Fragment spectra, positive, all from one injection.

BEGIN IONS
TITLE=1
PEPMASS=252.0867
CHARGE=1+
84.0809 5 C5H10N+
105.0700 4 C8H9+
118.0652 8 C8H8N+
120.0810 100 C8H10N+
121.0844 10
136.0761 33 C8H10NO+
146.0604 9 C9H8NO+
165.0549 11 C9H9O3+ loss of C3H5NO2
182.0817 12 C9H12NO3+ loss of C3H2O2
188.0710 32 C11H10NO2+ loss of CH2O2 + H2O
206.0815 92 C11H12NO3+ loss of CH2O2
207.0848 12
234.1490 5
236.0376 62
END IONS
Ion C12H14NO5+, likely [M+H]+ of C12H13NO5; structure open. Class: Carboxylic acids and derivatives. RT = 2.6 min.
Possible structures for C12H13NO5 [M+H]+ (probability): 0.15 n-carboxyacetyl-d-phenylalanine, O=C(O)CC(=O)NC(Cc1ccccc1)C(=O)O | 0.85 none of these

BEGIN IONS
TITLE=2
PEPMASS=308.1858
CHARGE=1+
84.0809 14 C5H10N+
86.0964 20 C5H12N+
95.0603 12
121.0651 12 C8H9O+
137.0598 10 C8H9O2+
149.0598 51 C9H9O2+
151.0756 8 C9H11O2+
154.0979 20
163.0753 10 C10H11O2+
165.0543 9 C9H9O3+
234.0858 10
273.1482 8 C17H21O3+ loss of H2O + NH3
291.1588 10 C17H23O4+ loss of NH3
308.1854 100 C17H26NO4+ (precursor)
END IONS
The ion is C17H26NO4+. RT = 2.6 min

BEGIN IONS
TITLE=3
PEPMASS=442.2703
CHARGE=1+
70.0654 6 C4H8N+
72.0811 55 C4H10N+
107.0492 16 C7H7O+
149.0600 6 C9H9O2+
205.1339 21 C12H17N2O+
206.1178 100 C12H16NO2+
207.1212 14
220.1331 7 C13H18NO2+
251.1028 6 C12H15N2O4+
276.2074 6 C16H26N3O+
277.1912 9 C16H25N2O2+
294.2172 5 C16H28N3O2+
425.2436 5 C25H33N2O4+ loss of NH3
442.2701 41 C25H36N3O4+ (precursor)
END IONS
Ion C25H36N3O4+, likely [M+H]+ of C25H35N3O4; structure open. Class: Phenols. RT = 2.6 min.
Possible structures for C25H35N3O4 [M+H]+ (probability): 0.17 NCCCCN(CCCNC(=O)CCc1ccc(O)cc1)C(=O)CCc1ccc(O)cc1 (in silico) | 0.03 O=C(CCc1ccc(O)cc1)NCCCCNCCCNC(=O)CCc1ccc(O)cc1 (in silico) | 0.80 none of these

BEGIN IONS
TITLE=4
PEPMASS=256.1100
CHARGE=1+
71.0732 3
72.0810 4 C4H10N+
130.0502 3
131.0732 5
139.0312 7 C8H8Cl+
166.0419 6 C9H9ClN+ loss of C4H10O2
167.0499 9
182.0368 3 C9H9ClNO+ loss of C4H10O
184.0527 2 C9H11ClNO+ loss of C4H8O
238.0992 100 C13H17ClNO+ loss of H2O
239.1027 16
240.0962 20
256.1097 4 C13H19ClNO2+ (precursor)
END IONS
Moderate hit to Radafaxine, CC1NC(C)(C)COC1(O)c1cccc(Cl)c1; C13H18ClNO2 as [M+H]+. The formula is firmer than the structure. Alternative with the same formula: hydroxybupropion (CC(NC(C)(C)CO)C(=O)c1cccc(Cl)c1). (Organoheterocyclic compounds > Oxazinanes). RT = 2.6 min

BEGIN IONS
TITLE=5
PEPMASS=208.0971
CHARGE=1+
84.9598 3
120.0810 100 C8H10N+ phenylalanine immonium
121.0843 9
123.0806 3
162.0913 11 C10H12NO+ loss of CH2O2
166.0863 24 C9H12NO2+ loss of C2H2O
167.0897 2
END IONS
[M+H]+, C11H13NO3, CC(O)=NC(Cc1ccccc1)C(=O)O, N-acetylphenylalanine [level 2] No standard was run, so an isomer is possible. Compound class: Carboxylic acids and derivatives. RT = 2.7 min

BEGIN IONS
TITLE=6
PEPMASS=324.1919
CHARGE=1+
89.0597 3
124.0759 20 C7H10NO+
125.0793 4
136.0760 9 C8H10NO+
164.0705 100 C9H10NO2+
165.0740 26
182.0815 75 C9H12NO3+
183.0849 22
184.0877 2
265.1548 11 C14H21N2O3+ loss of C2H5NO
282.1809 4 C14H24N3O3+ loss of C2H2O
324.1917 18 C16H26N3O4+ (precursor)
END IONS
Tentative composition C16H26N3O4+. RT = 2.7 min

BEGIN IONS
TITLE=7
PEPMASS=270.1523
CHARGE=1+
70.0654 9 C4H8N+
86.0965 7 C5H12N+
97.0648 3
116.0707 52 C5H10NO2+
125.0960 2
128.1071 9 C7H14NO+
131.0494 2
135.0805 2
149.0836 5
196.0795 100 C10H14NOS+ loss of C4H10O
197.0830 12
214.0900 2
252.1418 5 C14H22NOS+ loss of H2O
270.1522 13 C14H24NO2S+ (precursor)
END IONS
Ion C14H24NO2S+, likely [M+H]+ of C14H23NO2S; structure open. RT = 2.7 min.
Possible structures for C14H23NO2S [M+H]+ (probability): 0.13 CSc1cc(C(O)C(C)NC(C)(C)C)ccc1O (in silico) | 0.87 none of these

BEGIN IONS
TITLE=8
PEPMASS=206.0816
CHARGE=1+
73.0650 31
84.9598 41
118.0652 79 C8H8N+ loss of C3H4O3
121.0650 22
125.9864 15
130.0654 50 C9H8N+ loss of C2H4O3
132.0811 13 C9H10N+ loss of C2H2O3
143.9971 17
146.0603 61 C9H8NO+ loss of C2H4O2
149.0963 33
160.0757 87 C10H10NO+ loss of CH2O2
170.0602 25 C11H8NO+ loss of 2 H2O
188.0708 100 C11H10NO2+ loss of H2O
206.0814 38 C11H12NO3+ (precursor)
END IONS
C11H11NO3, [M+H]+: Indolelactic acid or an isomer (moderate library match). O=C(O)C(O)Cc1c[nH]c2ccccc12. Belongs to Organoheterocyclic compounds > Indoles and derivatives. RT = 2.8 min

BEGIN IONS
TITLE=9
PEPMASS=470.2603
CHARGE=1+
70.0655 31 C4H8N+
72.0810 34 C4H10N+
84.0444 72 C4H6NO+
86.0966 46 C5H12N+
101.0710 100 C4H9N2O+
116.0707 12 C5H10NO2+
132.1021 25 C6H14NO2+
183.1131 73 C9H15N2O2+
197.1290 22 C10H17N2O2+
211.1081 24 C10H15N2O3+
242.1501 36 C11H20N3O3+
243.1339 23 C11H19N2O4+
260.1614 12 C11H22N3O4+
339.1658 15 C15H23N4O5+
END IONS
Ion C21H36N5O7+, likely [M+H]+ of C21H35N5O7; structure open. Class: Polypeptides. RT = 2.8 min

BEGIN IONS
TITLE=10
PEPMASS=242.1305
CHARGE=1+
57.0704 8 C4H9+ (*C(C)(C)C)
151.0310 2
168.0576 100 C9H11ClN+ loss of C4H10O
169.0608 10
170.0546 19
186.0683 32 C9H13ClNO+ (*NC(C)C(O)c1cccc(Cl)c1)
187.0717 4
188.0653 7
207.1381 2
242.1306 18 C13H21ClNO+ (precursor)
END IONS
C13H20ClNO, seen as [M+H]+; assigned to threo-Dihydrobupropion, CC(NC(C)(C)C)C(O)c1cccc(Cl)c1. Class: Benzene and substituted derivatives. RT = 3.0 min.
Possible structures for C13H20ClNO [M+H]+ (probability): 0.96 threo-Dihydrobupropion, CC(NC(C)(C)C)C(O)c1cccc(Cl)c1 | 0.04 none of these

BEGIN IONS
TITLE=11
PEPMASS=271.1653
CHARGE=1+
55.0547 11 C4H7+
83.0605 16 C4H7N2+
83.0856 6 C6H11+
84.0445 40 C4H6NO+
97.1012 18 C7H13+
101.0710 19 C4H9N2O+
107.0856 7 C8H11+
125.0963 27 C8H13O+
129.0660 29 C5H9N2O2+
130.0501 100 C5H8NO3+
142.1228 12 C8H16NO+
147.0766 30 C5H11N2O3+
249.0909 9
271.1650 8 C13H23N2O4+ (precursor)
END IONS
Ion C13H23N2O4+, likely [M+H]+ of C13H22N2O4; structure open. Class: Carboxylic acids and derivatives. RT = 3.0 min

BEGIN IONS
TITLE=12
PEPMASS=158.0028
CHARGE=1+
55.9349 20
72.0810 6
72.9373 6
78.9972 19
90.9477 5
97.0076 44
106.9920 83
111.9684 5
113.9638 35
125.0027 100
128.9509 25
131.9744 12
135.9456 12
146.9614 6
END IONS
No annotation. RT = 3.1 min

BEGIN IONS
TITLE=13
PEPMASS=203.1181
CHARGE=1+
57.0704 3
71.0494 3
72.0810 13 C4H10N+
86.0965 40
87.0998 5
118.0864 8
132.1022 14
133.1056 2
144.0810 100 C10H10N+ loss of C2H5NO
145.0843 11
156.1383 4
169.0860 2
186.0916 4 C12H12NO+ loss of NH3
203.1182 2 C12H15N2O+ (precursor)
END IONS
Ion C12H15N2O+, likely [M+H]+ of C12H14N2O; structure open. Class: Indoles and derivatives. RT = 3.1 min.
Possible structures for C12H14N2O [M+H]+ (probability): 0.24 N-Acetyltryptamine, CC(=O)NCCc1c[nH]c2ccccc12 | 0.76 none of these

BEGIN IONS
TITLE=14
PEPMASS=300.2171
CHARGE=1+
60.0812 10 C3H10N+
69.0702 14 C5H9+
72.0811 9 C4H10N+
85.0285 100 C4H5O2+
86.0965 12 C5H12N+
91.8885 8
135.1171 9 C10H15+
139.1121 13 C9H15O+
163.1116 8 C11H15O+
241.1434 9 C13H21O4+ loss of C3H9N
255.0651 8
255.1130 8
265.1432 17
300.2166 32 C16H30NO4+ (precursor)
END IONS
CAR 9:1, C16H29NO4, [M+H]+; acylcarnitine by its class-specific fragments. RT = 3.3 min

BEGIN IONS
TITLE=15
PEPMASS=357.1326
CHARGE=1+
59.0496 36 C3H7O+
99.0441 13 C5H7O2+
124.0759 15 C7H10NO+
126.0551 10 C6H8NO2+
127.0392 44 C6H7O3+
167.0703 24 C9H11O3+
184.0971 91 C9H14NO3+
185.0811 32 C9H13O4+
185.1004 9
206.0122 8
224.0223 28 C6H10NO6S+
264.0535 100 C9H14NO6S+ loss of C3H11NO2
265.0569 15
282.0638 12 C9H16NO7S+ loss of C3H9NO
END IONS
Level 2: topiramate | C12H21NO8S | [M+NH4]+ | O1C2C3OC(C)(C)OC3COC2(COS(N)(=O)=O)OC1(C)C A positional isomer or stereoisomer could give the same spectrum. Class: Organoheterocyclic compounds / Dioxolopyrans. RT = 3.4 min

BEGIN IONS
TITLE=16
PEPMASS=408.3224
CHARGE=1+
69.0701 2 C5H9+
83.0605 5 C4H7N2+
95.0604 30 C5H7N2+
97.1012 4 C7H13+
112.0870 50 C5H10N3+
113.0711 10 C5H9N2O+
113.0903 3
125.0963 4 C8H13O+
213.1131 2
231.1227 3
236.2118 3 C14H26N3+
266.1867 2 C14H24N3O2+
391.2943 4
408.3220 100 C23H42N3O3+ (precursor)
END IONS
Ion C23H42N3O3+, likely [M+H]+ of C23H41N3O3; structure open. Class: Fatty Acyls. RT = 3.4 min.
Possible structures for C23H41N3O3 [M+H]+ (probability): 0.11 O=C(O)CCCCCCCCCCCCCCCCC(=O)NCCc1cnc[nH]1 (in silico) | 0.09 CCCCCCCCCCCCCCCCC(=O)NC(Cc1ncc[nH]1)C(=O)O | 0.03 2-(heptadecanoylamino)-3-(1H-imidazol-5-yl)propanoic acid, CCCCCCCCCCCCCCCCC(=O)NC(Cc1cnc[nH]1)C(=O)O (in silico) | 0.77 none of these

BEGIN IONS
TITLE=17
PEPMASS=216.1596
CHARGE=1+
57.0704 43 C4H9+
58.0737 3
62.0605 7
80.9480 19
85.0649 7 C5H9O+
86.0965 100 C5H12N+
87.0998 7
90.9767 4
97.0650 4
123.0807 6
132.1022 54 C6H14NO2+ loss of C5H8O
144.0809 14
170.1537 6 C10H20NO+ loss of CH2O2
198.1494 4 C11H20NO2+ loss of H2O
END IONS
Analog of Leu-C7:0 (CCCCCCC(=O)NC(CC(C)C)C(=O)O); mass difference -28.0313, -C2H4. So [M+H]+ of C11H21NO3. Treat the relationship as a lead only. RT = 3.5 min

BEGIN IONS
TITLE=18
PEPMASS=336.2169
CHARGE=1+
60.0812 9 C3H10N+
83.0856 4
85.0285 100 C4H5O2+
105.0700 6 C8H9+
109.0650 4
119.0858 5 C9H11+
133.1016 4 C10H13+
144.1022 4
147.1170 24 C11H15+
157.0497 4
175.1120 4
277.1435 12 C16H21O4+ loss of C3H9N
278.1467 5
336.2169 44 C19H30NO4+ (precursor)
END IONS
The ion is C19H30NO4+. Class: Fatty Acyls. RT = 3.5 min

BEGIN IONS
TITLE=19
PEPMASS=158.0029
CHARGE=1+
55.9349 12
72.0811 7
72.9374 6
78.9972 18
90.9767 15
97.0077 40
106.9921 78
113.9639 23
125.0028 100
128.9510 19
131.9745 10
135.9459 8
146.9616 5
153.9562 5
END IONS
No confident match or formula. RT = 3.6 min

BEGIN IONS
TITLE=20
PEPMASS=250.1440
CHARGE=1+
57.0704 13 C4H9+
85.0649 8 C5H9O+
120.0810 100 C8H10N+
121.0843 9
131.0495 4
166.0864 65 C9H12NO2+ loss of C5H8O
167.0898 9
END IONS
The ion is C14H20NO3+. Class: Carboxylic acids and derivatives. RT = 3.7 min

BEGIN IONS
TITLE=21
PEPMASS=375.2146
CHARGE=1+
81.0700 9 C6H9+
97.0647 8 C6H9O+
99.0442 12 C5H7O2+
107.0854 8 C8H11+
123.0805 11 C8H11O+
125.0598 7 C7H9O2+
125.0963 14 C8H13O+
135.0812 8 C9H11O+
153.0910 11 C9H13O2+
261.1822 22 C15H26NaO2+
305.1741 18 C18H25O4+ loss of C2H7NaO
323.1859 7 C18H27O5+ loss of C2H5Na
357.2039 17 C20H30NaO4+ loss of H2O
375.2140 100 C20H32NaO5+ (precursor)
END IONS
Ion C20H32NaO5+, likely [M+Na]+ of C20H32O5; structure open. RT = 3.7 min.
Possible structures for C20H32O5 [M+Na]+ (probability): 0.07 Neorustmicin D, CCC1OC(=O)C(C)C(O)C(=O)CC(C)=CC(C)C(O)C(C)=CC1C | 0.05 PGI2, CCCCCC(O)C=CC1C(O)CC2OC(=CCCCC(=O)O)CC21 | 0.04 Neorustmicin C, CCC1OC(=O)C(C)C(O)C(C)=CC(=O)CC(C)C(O)C(C)=CC1C | 0.84 none of these

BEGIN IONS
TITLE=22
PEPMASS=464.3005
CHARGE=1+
95.0603 32
154.0976 39
209.1327 22 C16H17+
227.1431 24 C16H19O+
243.1378 51 C16H19O2+
307.2420 47 C23H31+
317.2262 34 C24H29+
335.2369 100 C24H31O+
336.2401 27
353.2475 83 C24H33O2+
354.2505 21
387.2525 24 C24H35O4+ loss of C2H7NO2
428.2790 24 C26H38NO4+ loss of 2 H2O
446.2902 27 C26H40NO5+ loss of H2O
END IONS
Ion C26H42NO6+, likely [M+H]+ of C26H41NO6; structure open. Class: Steroids and steroid derivatives. RT = 3.7 min.
Possible structures for C26H41NO6 [M+H]+ (probability): 0.50 7-oxo-glycodeoxycholate, CC(CCC(=O)NCC(=O)O)C1CCC2C3C(=O)CC4CC(O)CCC4(C)C3CC(O)C12C | 0.50 none of these

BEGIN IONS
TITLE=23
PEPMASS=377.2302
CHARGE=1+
83.0492 3 C5H7O+
93.0699 3 C7H9+
95.0854 3 C7H11+
97.1012 2 C7H13+
121.1013 3 C9H13+
123.0807 3 C8H11O+
125.0963 3 C8H13O+
139.0369 7 C5H8NaO3+
155.1069 3 C9H15O2+
189.1128 2 C9H17O4+
261.1826 28 C15H26NaO2+
262.1857 5
359.2198 4 C20H32NaO4+ loss of H2O
377.2299 100 C20H34NaO5+ (precursor)
END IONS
Ion C20H34NaO5+, likely [M+Na]+ of C20H34O5; structure open. RT = 3.7 min

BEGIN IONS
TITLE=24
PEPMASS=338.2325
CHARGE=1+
60.0812 9 C3H10N+
79.0544 6 C6H7+
85.0285 100 C4H5O2+
86.0318 5
91.8879 5
93.0700 6 C7H9+
95.0856 3
107.0857 6 C8H11+
149.1326 15 C11H17+
167.0704 4 C9H11O3+
209.0789 3
279.1592 20 C16H23O4+ loss of C3H9N
280.1625 3
338.2325 61 C19H32NO4+ (precursor)
END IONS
Fragments are those of a acylcarnitine. Mass fits CAR 12:3, C19H31NO4, as [M+H]+. RT = 3.7 min

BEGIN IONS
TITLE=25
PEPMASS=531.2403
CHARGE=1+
59.0248 4
59.0262 4
193.0655 12
211.0756 13
291.1236 4
303.1599 15
321.1713 8
455.1866 41 C20H21F2N10O+ loss of C3H8O2
456.1896 16
473.1979 16 C20H23F2N10O2+ loss of C3H6O
474.2005 7
513.2294 12 C23H27F2N10O2+ loss of H2O
514.2326 4
531.2405 100 C23H29F2N10O3+ (precursor)
END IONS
Formula C23H28F2N10O3 ([M+H]+), rings plus double bonds: 14. No structure assigned. RT = 3.7 min

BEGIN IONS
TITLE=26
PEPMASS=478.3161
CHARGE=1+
90.0550 69 C3H8NO2+
209.1327 43 C16H17+
227.1431 42 C16H19O+
235.1480 21 C18H19+
243.1379 58 C16H19O2+
307.2417 49
317.2262 33 C24H29+
335.2368 100 C24H31O+
336.2411 25
353.2475 84 C24H33O2+
354.2510 23
371.2583 19 C24H35O3+
442.2936 28
460.3058 30 C27H42NO5+ loss of H2O
END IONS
Ion C27H44NO6+, likely [M+H]+ of C27H43NO6; structure open. Class: Steroids and steroid derivatives. RT = 3.8 min

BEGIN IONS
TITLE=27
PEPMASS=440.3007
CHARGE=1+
197.0786 17
211.0939 19
229.1586 12 C16H21O+
243.1378 38
269.1536 10
333.2217 18
351.2317 75 C24H31O2+ loss of H11NO4
352.2351 21
353.2480 14
369.2422 100 C24H33O3+ loss of H9NO3
370.2458 33
371.2592 15
387.2534 36 C24H35O4+ loss of 2 H2O + NH3
405.2633 12 C24H37O5+ loss of H2O + NH3
END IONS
Ion C24H42NO6+, likely [M+NH4]+ of C24H38O6; structure open. Class: Steroids and steroid derivatives. RT = 3.8 min.
Possible structures for C24H38O6 [M+NH4]+ (probability): 0.08 CC(CCC(=O)O)C1CCC2C3C(=O)C(O)C4CC(O)CCC4(C)C3CC(O)C12C | 0.05 CC(CCC(=O)O)C1CCC2C3C(O)CC4CC(O)CCC4(C)C3C(O)C(=O)C12C | 0.87 none of these

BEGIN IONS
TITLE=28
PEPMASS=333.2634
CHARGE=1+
67.0546 44 C5H7+
81.0700 85 C6H9+
91.0542 82 C7H7+
93.0699 27 C7H9+
95.0856 100 C7H11+
97.0649 38 C6H9O+
109.0650 29 C7H9O+
109.1014 44 C8H13+
121.1015 39 C9H13+
123.1170 29 C9H15+
135.1171 30 C10H15+
235.1690 28 C15H23O2+ loss of C3H14O3
261.2214 31 C18H29O+ loss of H8O4
279.2321 88 C18H31O2+ loss of 3 H2O
END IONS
Ion C18H37O5+, likely [M+H]+ of C18H36O5; structure open. Class: Fatty Acyls. RT = 3.8 min.
Possible structures for C18H36O5 [M+H]+ (probability): 0.07 Isophloionolic acid, O=C(O)CCCCCCCC(O)C(O)CCCCCCCCO | 0.05 O=C(O)CCCCC(O)C(O)CCCCCCCCCCCO (in silico) | 0.88 none of these

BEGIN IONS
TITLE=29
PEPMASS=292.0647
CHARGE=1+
81.0701 5 C6H9+
91.0542 15 C7H7+
95.0491 4
95.0856 5 C7H11+
107.0856 4
129.0700 27 C10H9+
149.0962 4
158.9763 100 C7H5Cl2+
159.9796 10
160.9733 39
275.0389 42 C16H13Cl2+ loss of NH3
275.2008 5
276.0419 10
277.0358 22
END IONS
The ion is C16H16Cl2N+. RT = 3.8 min

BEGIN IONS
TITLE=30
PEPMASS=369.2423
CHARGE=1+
95.0855 15 C7H11+
147.1170 15 C11H15+
159.1168 20 C12H15+
185.1328 15 C14H17+
195.1172 13 C15H15+
197.1328 15 C15H17+
211.1483 14 C16H19+
305.2263 56 C23H29+ loss of CH2O2 + H2O
306.2295 15
323.2368 48 C23H31O+ loss of CH2O2
333.2211 20 C24H29O+ loss of 2 H2O
351.2318 85 C24H31O2+ loss of H2O
352.2351 29
369.2424 100 C24H33O3+ (precursor)
END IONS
The ion is C24H33O3+. Class: Steroids and steroid derivatives. Possibly formed in the source. May be an in-source fragment of scan 27. RT = 3.9 min

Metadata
Species: Homo sapiens
Mass spectrometer: Q Exactive
Study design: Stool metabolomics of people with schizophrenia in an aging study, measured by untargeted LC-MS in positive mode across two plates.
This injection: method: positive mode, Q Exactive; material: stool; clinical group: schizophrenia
Study: Schizophrenia and aging study
